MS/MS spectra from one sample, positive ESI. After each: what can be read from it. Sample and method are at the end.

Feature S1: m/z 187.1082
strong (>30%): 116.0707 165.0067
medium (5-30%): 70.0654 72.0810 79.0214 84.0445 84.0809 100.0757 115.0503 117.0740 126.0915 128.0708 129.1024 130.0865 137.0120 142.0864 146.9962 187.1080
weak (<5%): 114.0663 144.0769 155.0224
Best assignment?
C8H15N2O3+; most likely C8H14N2O3 as [M+H]+. No structure assigned. Class: Carboxylic acids and derivatives. RT 0.3 min.
Annotated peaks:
- 187.1080 precursor
- 142.0864 C7H12NO2+ loss of CH3NO
- 130.0865 C6H12NO2+ loss of C2H3NO
- 129.1024 C6H13N2O+ loss of C2H2O2
- 128.0708 C6H10NO2+ loss of C2H5NO
- 126.0915 C7H12NO+ loss of CH3NO2
- 116.0707 C5H10NO2+ loss of C3H5NO
- 115.0503 C4H7N2O2+ loss of C4H8O
- 100.0757 C5H10NO+ loss of C3H5NO2
- 84.0809 C5H10N+
- 84.0445 C4H6NO+
- 72.0810 C4H10N+
- 70.0654 C4H8N+
Chance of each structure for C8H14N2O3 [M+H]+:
- Alanyl-proline, CC(N)C(=O)N1CCCC1C(=O)O, p=0.47
- 1-[2-(methylamino)acetyl]pyrrolidine-2-carboxylic acid, CNCC(=O)N1CCCC1C(=O)O, p=0.04
- something else, p=0.49

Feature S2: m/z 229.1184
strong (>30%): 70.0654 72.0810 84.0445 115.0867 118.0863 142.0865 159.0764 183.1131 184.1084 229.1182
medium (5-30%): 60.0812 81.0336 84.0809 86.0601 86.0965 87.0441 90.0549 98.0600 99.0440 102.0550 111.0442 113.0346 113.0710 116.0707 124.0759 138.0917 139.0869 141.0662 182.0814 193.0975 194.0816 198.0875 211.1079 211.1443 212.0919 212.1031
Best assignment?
The ion is C10H17N2O4+. Class: Carboxylic acids and derivatives. RT 0.4 min.
Annotated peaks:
- 229.1182 precursor
- 212.0919 C10H14NO4+ loss of NH3
- 211.1079 C10H15N2O3+ loss of H2O
- 194.0816 C10H12NO3+ loss of H2O + NH3
- 193.0975 C10H13N2O2+ loss of 2 H2O
- 183.1131 C9H15N2O2+ loss of CH2O2
- 182.0814 C9H12NO3+ loss of CH5NO
- 159.0764 C6H11N2O3+ loss of C4H6O
- 142.0865 C7H12NO2+ loss of C3H5NO2
- 141.0662 C6H9N2O2+ loss of C4H8O2
- 139.0869 C7H11N2O+ loss of C3H6O3
- 138.0917 C8H12NO+ loss of C2H5NO3
- 124.0759 C7H10NO+
- 118.0863 C5H12NO2+
- 116.0707 C5H10NO2+
- 115.0867 C5H11N2O+
- 113.0710 C5H9N2O+
- 113.0346 C4H5N2O2+
- 111.0442 C6H7O2+
- 102.0550 C4H8NO2+
- 99.0440 C5H7O2+
- 98.0600 C5H8NO+
- 90.0549 C3H8NO2+
- 87.0441 C4H7O2+
- 86.0965 C5H12N+
- 86.0601 C4H8NO+
- 84.0809 C5H10N+
- 84.0445 C4H6NO+
- 81.0336 C5H5O+
- 72.0810 C4H10N+
- 70.0654 C4H8N+
- 60.0812 C3H10N+

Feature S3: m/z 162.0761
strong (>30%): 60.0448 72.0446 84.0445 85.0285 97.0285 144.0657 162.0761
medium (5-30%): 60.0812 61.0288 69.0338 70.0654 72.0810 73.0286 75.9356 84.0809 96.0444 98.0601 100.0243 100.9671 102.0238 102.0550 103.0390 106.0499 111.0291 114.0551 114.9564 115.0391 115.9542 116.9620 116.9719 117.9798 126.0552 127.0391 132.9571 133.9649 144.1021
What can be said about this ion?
The ion is C6H12NO4+. RT 0.2 min.
Annotated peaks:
- 162.0761 precursor
- 144.0657 C6H10NO3+ loss of H2O
- 127.0391 C6H7O3+ loss of H2O + NH3
- 126.0552 C6H8NO2+ loss of 2 H2O
- 115.0391 C5H7O3+ loss of CH5NO
- 114.0551 C5H8NO2+ loss of CH4O2
- 106.0499 C3H8NO3+ loss of C3H4O
- 103.0390 C4H7O3+ loss of C2H5NO
- 102.0550 C4H8NO2+ loss of C2H4O2
- 98.0601 C5H8NO+ loss of CH2O2 + H2O
- 97.0285 C5H5O2+ loss of CH7NO2
- 96.0444 C5H6NO+ loss of CH6O3
- 85.0285 C4H5O2+ loss of C2H7NO2
- 84.0809 C5H10N+ loss of CH2O4
- 84.0445 C4H6NO+ loss of C2H6O3
- 73.0286 C3H5O2+ loss of C3H7NO2
- 72.0810 C4H10N+ loss of C2H2O4
- 72.0446 C3H6NO+ loss of C3H6O3
- 70.0654 C4H8N+ loss of C2H4O4
- 69.0338 C4H5O+ loss of C2H7NO3
- 61.0288 C2H5O2+
- 60.0812 C3H10N+
- 60.0448 C2H6NO+

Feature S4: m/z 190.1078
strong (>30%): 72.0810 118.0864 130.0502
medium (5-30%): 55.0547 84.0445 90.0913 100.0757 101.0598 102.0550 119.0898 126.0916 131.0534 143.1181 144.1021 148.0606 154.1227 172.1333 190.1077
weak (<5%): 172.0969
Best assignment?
The ion is C8H16NO4+. Class: Carboxylic acids and derivatives. RT 0.3 min.
Annotated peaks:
- 190.1077 precursor
- 172.0969 C8H14NO3+ loss of H2O
- 148.0606 C5H10NO4+ loss of C3H6
- 144.1021 C7H14NO2+ loss of CH2O2
- 130.0502 C5H8NO3+ loss of C3H8O
- 126.0916 C7H12NO+ loss of CH2O2 + H2O
- 118.0864 C5H12NO2+ loss of C3H4O2
- 102.0550 C4H8NO2+ loss of C4H8O2
- 101.0598 C5H9O2+ loss of C3H7NO2
- 100.0757 C5H10NO+ loss of C3H6O3
- 90.0913 C4H12NO+
- 84.0445 C4H6NO+
- 72.0810 C4H10N+
- 55.0547 C4H7+

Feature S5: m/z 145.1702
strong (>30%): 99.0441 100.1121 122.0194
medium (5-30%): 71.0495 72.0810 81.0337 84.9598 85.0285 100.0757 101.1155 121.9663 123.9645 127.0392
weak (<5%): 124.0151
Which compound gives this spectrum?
C8H21N2+; most likely C8H20N2 as [M+H]+. No structure assigned. Class: Organonitrogen compounds. RT 0.1 min.
Annotated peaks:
- 100.1121 C6H14N+ loss of C2H7N
- 72.0810 C4H10N+ loss of C4H11N

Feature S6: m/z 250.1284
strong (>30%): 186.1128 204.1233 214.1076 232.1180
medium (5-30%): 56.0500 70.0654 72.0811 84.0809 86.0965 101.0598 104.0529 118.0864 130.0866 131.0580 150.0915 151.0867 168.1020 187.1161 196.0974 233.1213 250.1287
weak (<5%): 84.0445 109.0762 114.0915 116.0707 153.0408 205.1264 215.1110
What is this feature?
C10H20NO6+; most likely C10H19NO6 as [M+H]+. No structure assigned. Class: Carboxylic acids and derivatives. RT 0.3 min.
Annotated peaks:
- 250.1287 precursor
- 232.1180 C10H18NO5+ loss of H2O
- 214.1076 C10H16NO4+ loss of 2 H2O
- 204.1233 C9H18NO4+ loss of CH2O2
- 196.0974 C10H14NO3+ loss of 3 H2O
- 186.1128 C9H16NO3+ loss of CH2O2 + H2O
- 168.1020 C9H14NO2+ loss of CH6O4
- 150.0915 C9H12NO+
- 130.0866 C6H12NO2+
- 118.0864 C5H12NO2+
- 116.0707 C5H10NO2+
- 114.0915 C6H12NO+
- 101.0598 C5H9O2+
- 86.0965 C5H12N+
- 84.0809 C5H10N+
- 84.0445 C4H6NO+
- 72.0811 C4H10N+
- 70.0654 C4H8N+
- 56.0500 C3H6N+
Chance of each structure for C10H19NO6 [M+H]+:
- CC(C)C(NCC1(O)OCC(O)C1O)C(=O)O (in silico), p=0.14
- CC(C)C(NCC(=O)C(O)C(O)CO)C(=O)O, p=0.13
- O=C(O)CCCCNCC1(O)OCC(O)C1O, p=0.04
- something else, p=0.69

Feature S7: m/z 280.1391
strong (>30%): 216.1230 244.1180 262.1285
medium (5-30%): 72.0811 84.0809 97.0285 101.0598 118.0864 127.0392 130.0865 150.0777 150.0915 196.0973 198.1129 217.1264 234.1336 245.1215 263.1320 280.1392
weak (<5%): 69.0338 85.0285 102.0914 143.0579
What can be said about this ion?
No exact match. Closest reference: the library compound, CC(C)(C)C(N)C(=O)OCC(=O)C(O)C(O)C(O)CO ([M+H]+ 294.1547), shifted by -14.0157 (-CH2). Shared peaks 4, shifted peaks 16. So [M+H]+ of C11H21NO7. Treat the relationship as a lead only. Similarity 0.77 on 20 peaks. RT 0.3 min.
Annotated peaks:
- 280.1392 precursor
- 262.1285 C11H20NO6+ loss of H2O
- 244.1180 C11H18NO5+ loss of 2 H2O
- 234.1336 C10H20NO5+ loss of CH2O2
- 216.1230 C10H18NO4+ loss of CH2O2 + H2O
- 198.1129 C10H16NO3+ loss of CH6O4
- 196.0973 C10H14NO3+ loss of CH8O4
- 150.0915 C9H12NO+
- 130.0865 C6H12NO2+
- 118.0864 C5H12NO2+
- 102.0914 C5H12NO+
- 97.0285 C5H5O2+
- 85.0285 C4H5O2+
- 84.0809 C5H10N+
- 72.0811 C4H10N+

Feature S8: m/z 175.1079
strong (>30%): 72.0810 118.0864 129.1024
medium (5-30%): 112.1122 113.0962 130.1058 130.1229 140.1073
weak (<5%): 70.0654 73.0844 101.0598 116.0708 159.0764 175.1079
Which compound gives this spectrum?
Neutral formula C7H14N2O3 ([M+H]+); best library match Gly-Val, SMILES CC(C)C(NC(=O)CN)C(=O)O. RT 0.4 min.
Annotated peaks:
- 175.1079 precursor
- 159.0764 C6H11N2O3+ loss of CH4
- 129.1024 C6H13N2O+ loss of CH2O2
- 118.0864 C5H12NO2+ from *NC(C(=O)O)C(C)C
- 116.0708 C5H10NO2+ from *NC(C(=O)O)C(C)C
- 72.0810 C4H10N+ valine immonium
- 70.0654 C4H8N+

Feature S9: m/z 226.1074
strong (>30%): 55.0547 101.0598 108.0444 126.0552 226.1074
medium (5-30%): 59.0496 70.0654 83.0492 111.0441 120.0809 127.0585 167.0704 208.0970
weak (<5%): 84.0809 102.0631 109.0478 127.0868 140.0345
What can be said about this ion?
The ion is C11H16NO4+. RT 0.4 min.
Annotated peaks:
- 226.1074 precursor
- 208.0970 C11H14NO3+ loss of H2O
- 167.0704 C9H11O3+ loss of C2H5NO
- 140.0345 C6H6NO3+ loss of C5H10O
- 126.0552 C6H8NO2+
- 120.0809 C8H10N+
- 111.0441 C6H7O2+
- 108.0444 C6H6NO+
- 101.0598 C5H9O2+
- 84.0809 C5H10N+
- 83.0492 C5H7O+
- 70.0654 C4H8N+
- 59.0496 C3H7O+
- 55.0547 C4H7+

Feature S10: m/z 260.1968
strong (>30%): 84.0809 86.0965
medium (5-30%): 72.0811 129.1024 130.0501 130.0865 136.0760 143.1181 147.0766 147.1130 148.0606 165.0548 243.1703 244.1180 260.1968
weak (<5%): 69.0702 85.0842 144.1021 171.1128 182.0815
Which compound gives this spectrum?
C12H26N3O3+; most likely C12H25N3O3 as [M+H]+. No structure assigned. RT 0.3 min.
Annotated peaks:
- 260.1968 precursor
- 243.1703 C12H23N2O3+ loss of NH3
- 171.1128 C8H15N2O2+ loss of C4H11NO
- 147.1130 C6H15N2O2+
- 147.0766 C5H11N2O3+
- 144.1021 C7H14NO2+
- 143.1181 C7H15N2O+
- 136.0760 C8H10NO+
- 130.0865 C6H12NO2+
- 130.0501 C5H8NO3+
- 129.1024 C6H13N2O+
- 86.0965 C5H12N+
- 84.0809 C5H10N+
- 72.0811 C4H10N+
- 69.0702 C5H9+
Chance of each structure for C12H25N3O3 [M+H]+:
- isoleucyl-lysine, CCC(C)C(N)C(=O)NC(CCCCN)C(=O)O, p=0.17
- leucyllysine, CC(C)CC(N)C(=O)NC(CCCCN)C(=O)O, p=0.10
- H-Lys-Leu-OH, CC(C)CC(NC(=O)C(N)CCCCN)C(=O)O, p=0.04
- Lysyl-Isoleucine, CCC(C)C(NC(=O)C(N)CCCCN)C(=O)O, p=0.04
- something else, p=0.65

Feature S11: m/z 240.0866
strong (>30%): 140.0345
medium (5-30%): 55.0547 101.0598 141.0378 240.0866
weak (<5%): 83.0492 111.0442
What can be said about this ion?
C11H14NO5+; most likely C11H13NO5 as [M+H]+. No structure assigned. Class: Pyridines and derivatives. RT 0.4 min.
Annotated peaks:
- 240.0866 precursor
- 140.0345 C6H6NO3+
- 111.0442 C6H7O2+
- 101.0598 C5H9O2+
- 83.0492 C5H7O+
- 55.0547 C4H7+

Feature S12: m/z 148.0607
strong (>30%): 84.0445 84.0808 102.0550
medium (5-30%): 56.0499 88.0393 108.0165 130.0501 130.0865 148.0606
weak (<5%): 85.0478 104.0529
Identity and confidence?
[M+H]+ of C5H9NO4. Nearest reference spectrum glutamic acid, NC(CCC(=O)O)C(=O)O; the fit is partial, so an isomer is as likely. Class: Organic acids and derivatives > Carboxylic acids and derivatives. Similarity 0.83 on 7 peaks. RT 0.3 min.
Annotated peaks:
- 148.0606 precursor
- 130.0501 C5H8NO3+ loss of H2O
- 102.0550 C4H8NO2+ loss of CH2O2
- 84.0445 C4H6NO+ loss of CH2O2 + H2O
- 56.0499 C3H6N+ loss of C2H4O4

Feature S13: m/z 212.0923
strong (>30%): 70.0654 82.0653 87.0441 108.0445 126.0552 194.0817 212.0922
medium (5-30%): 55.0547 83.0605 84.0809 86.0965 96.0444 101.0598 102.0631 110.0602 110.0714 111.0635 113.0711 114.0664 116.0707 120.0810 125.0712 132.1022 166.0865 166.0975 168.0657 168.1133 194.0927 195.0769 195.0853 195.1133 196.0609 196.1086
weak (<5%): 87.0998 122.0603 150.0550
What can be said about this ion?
The ion is C10H14NO4+. RT 0.3 min.
Annotated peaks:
- 212.0922 precursor
- 196.0609 C9H10NO4+ loss of CH4
- 194.0817 C10H12NO3+ loss of H2O
- 168.0657 C8H10NO3+ loss of C2H4O
- 166.0865 C9H12NO2+ loss of CH2O2
- 150.0550 C8H8NO2+ loss of C2H6O2
- 126.0552 C6H8NO2+ loss of C4H6O2
- 122.0603 C7H8NO+ loss of C3H6O3
- 120.0810 C8H10N+ loss of C2H4O4
- 116.0707 C5H10NO2+ loss of C5H4O2
- 110.0602 C6H8NO+
- 108.0445 C6H6NO+
- 101.0598 C5H9O2+
- 96.0444 C5H6NO+
- 87.0441 C4H7O2+
- 84.0809 C5H10N+
- 82.0653 C5H8N+
- 70.0654 C4H8N+
- 55.0547 C4H7+
Chance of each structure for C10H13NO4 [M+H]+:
- 4-[2-formyl-5-(hydroxymethyl)pyrrol-1-yl]butanoic acid, O=Cc1ccc(CO)n1CCCC(=O)O, p=0.14
- something else, p=0.86

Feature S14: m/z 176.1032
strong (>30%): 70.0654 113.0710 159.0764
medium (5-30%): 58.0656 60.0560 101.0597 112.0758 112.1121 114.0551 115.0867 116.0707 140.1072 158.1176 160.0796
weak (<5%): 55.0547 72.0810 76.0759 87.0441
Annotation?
C6H13N3O3, [M+H]+: Citrulline or an isomer (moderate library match). NC(=O)NCCCC(N)C(=O)O. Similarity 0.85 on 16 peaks. RT 0.3 min.
Annotated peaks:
- 159.0764 C6H11N2O3+ loss of NH3
- 116.0707 C5H10NO2+ loss of CH4N2O
- 115.0867 C5H11N2O+ loss of CH3NO2
- 114.0551 C5H8NO2+ loss of CH6N2O
- 113.0710 C5H9N2O+ loss of CH5NO2
- 70.0654 C4H8N+

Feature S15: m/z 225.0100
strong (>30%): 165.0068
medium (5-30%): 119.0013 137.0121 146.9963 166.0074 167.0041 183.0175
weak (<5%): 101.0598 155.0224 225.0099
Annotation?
Best ion formula, uncertain: C7H10KN2O2S+. RT 0.3 min.
Annotated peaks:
- 225.0099 precursor
- 167.0041 C5H8KN2S+ loss of C2H2O2
- 165.0068 C5H6KN2O2+ loss of C2H4S
- 155.0224 C4H8KN2O2+ loss of C3H2S
- 146.9963 C5H4KN2O+ loss of C2H6OS
- 137.0121 C4H6KN2O+ loss of C3H4OS
- 119.0013 C4H4KN2+
- 101.0598 C5H9O2+

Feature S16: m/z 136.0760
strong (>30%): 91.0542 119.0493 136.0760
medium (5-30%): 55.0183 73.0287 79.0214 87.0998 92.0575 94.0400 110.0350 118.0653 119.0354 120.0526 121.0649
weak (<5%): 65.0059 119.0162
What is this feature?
The ion is C8H10NO+. May be an in-source fragment. RT 0.4 min.
Annotated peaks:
- 136.0760 precursor
- 119.0493 C8H7O+ loss of NH3
- 118.0653 C8H8N+ loss of H2O
- 91.0542 C7H7+ loss of CH3NO
- 55.0183 C3H3O+ loss of C5H7N

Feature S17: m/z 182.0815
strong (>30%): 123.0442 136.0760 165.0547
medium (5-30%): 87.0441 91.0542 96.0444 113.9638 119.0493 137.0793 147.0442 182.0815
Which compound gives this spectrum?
[M+H]+ of C9H11NO3. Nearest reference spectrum Tyrosine, NC(Cc1ccc(O)cc1)C(=O)O; the fit is partial, so an isomer is as likely. Belongs to Carboxylic acids and derivatives. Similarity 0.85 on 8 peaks. RT 0.3 min.
Annotated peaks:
- 182.0815 precursor
- 165.0547 C9H9O3+ loss of NH3
- 147.0442 C9H7O2+ loss of H2O + NH3
- 136.0760 C8H10NO+ loss of CH2O2
- 123.0442 C7H7O2+ loss of C2H5NO
- 119.0493 C8H7O+ loss of CH5NO2
- 91.0542 C7H7+ loss of C2H5NO3

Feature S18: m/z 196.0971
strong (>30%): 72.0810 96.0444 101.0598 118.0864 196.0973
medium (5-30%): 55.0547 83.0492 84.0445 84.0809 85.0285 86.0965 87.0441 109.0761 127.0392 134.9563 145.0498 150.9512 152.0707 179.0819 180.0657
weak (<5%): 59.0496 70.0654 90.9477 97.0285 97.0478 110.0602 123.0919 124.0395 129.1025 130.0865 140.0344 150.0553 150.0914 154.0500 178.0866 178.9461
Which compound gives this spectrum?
Ion C10H14NO3+; neutral C10H13NO3, RDBE 5; structure open. RT 0.3 min.
Annotated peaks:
- 196.0973 precursor
- 180.0657 C9H10NO3+ loss of CH4
- 178.0866 C10H12NO2+ loss of H2O
- 154.0500 C7H8NO3+ loss of C3H6
- 152.0707 C8H10NO2+ loss of C2H4O
- 150.0914 C9H12NO+ loss of CH2O2
- 150.0553 C8H8NO2+ loss of C2H6O
- 140.0344 C6H6NO3+ loss of C4H8
- 130.0865 C6H12NO2+ loss of C4H2O
- 127.0392 C6H7O3+ loss of C4H7N
- 124.0395 C6H6NO2+ loss of C4H8O
- 110.0602 C6H8NO+ loss of C4H6O2
- 101.0598 C5H9O2+ loss of C5H5NO
- 97.0285 C5H5O2+ loss of C5H9NO
- 96.0444 C5H6NO+
- 87.0441 C4H7O2+
- 85.0285 C4H5O2+
- 84.0809 C5H10N+
- 84.0445 C4H6NO+
- 83.0492 C5H7O+
- 72.0810 C4H10N+
- 70.0654 C4H8N+
- 59.0496 C3H7O+
- 55.0547 C4H7+
